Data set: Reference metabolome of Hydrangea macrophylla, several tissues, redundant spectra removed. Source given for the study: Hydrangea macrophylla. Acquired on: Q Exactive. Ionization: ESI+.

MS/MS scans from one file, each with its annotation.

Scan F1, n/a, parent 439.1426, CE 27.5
85.0291 5
96.9224 78
133.0347 10
175.0453 5
180.9747 5
217.0566 5
277.0897 247 C9H18NaO8+
278.0943 5
295.0887 10
321.1037 9
365.1065 31 C12H22NaO11+
381.0783 12
439.1425 999 C15H28NaO13+ precursor
Assignment: C15H28NaO13+; most likely C15H28O13 as [M+Na]+. No structure assigned. (p = 0.94)

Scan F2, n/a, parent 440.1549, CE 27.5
69.0343 28
70.0658 12
85.0291 51 C4H5O2+
97.0287 16
122.0601 27
123.0442 24
143.0856 17
161.0596 20
168.0807 11
171.0807 14
176.0708 36
177.0790 18
186.0916 17
187.0753 12
196.0754 17
199.0626 10
214.0862 37
216.0657 12
224.0692 14
227.0573 13
230.0813 20
231.0891 37
232.0971 33
242.0812 25
260.0917 999 C14H14NO4+
261.0960 15
302.1022 12
422.1446 84 C20H24NO9+
Assignment: C20H26NO10+; most likely C20H25NO10 as [M+H]+. No structure assigned. (p = 0.98)

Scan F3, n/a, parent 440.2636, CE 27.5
55.0551 96 C4H7+
67.0551 213 C5H7+
69.0707 185 C5H9+
79.0549 186 C6H7+
81.0341 34
81.0706 195 C6H9+
83.0497 41 C5H7O+
84.0451 999 C4H6NO+
91.0547 151 C7H7+
93.0704 237 C7H9+
95.0497 81 C6H7O+
95.0861 129 C7H11+
97.0652 50 C6H9O+
97.1016 33
102.0554 200 C4H8NO2+
105.0703 152 C8H9+
107.0495 110 C7H7O+
107.0860 98 C8H11+
109.1015 96 C8H13+
117.0697 47 C9H9+
119.0857 130 C9H11+
121.1015 105 C9H13+
130.0500 616 C5H8NO3+
131.0857 61 C10H11+
133.1012 95 C10H13+
135.0804 100 C9H11O+
139.1116 47 C9H15O+
145.1013 42 C11H13+
147.1166 52 C11H15+
148.0604 467 C5H10NO4+
159.1166 34
203.1276 42 C10H19O4+
237.1481 58
275.2008 339 C18H27O2+
293.2109 217 C18H29O3+
440.2677 157 C23H38NO7+ precursor
Assignment: Ion formula C23H38NO7+; adduct and structure open. Likely class: Carboxylic acids and derivatives. (p = 0.98)
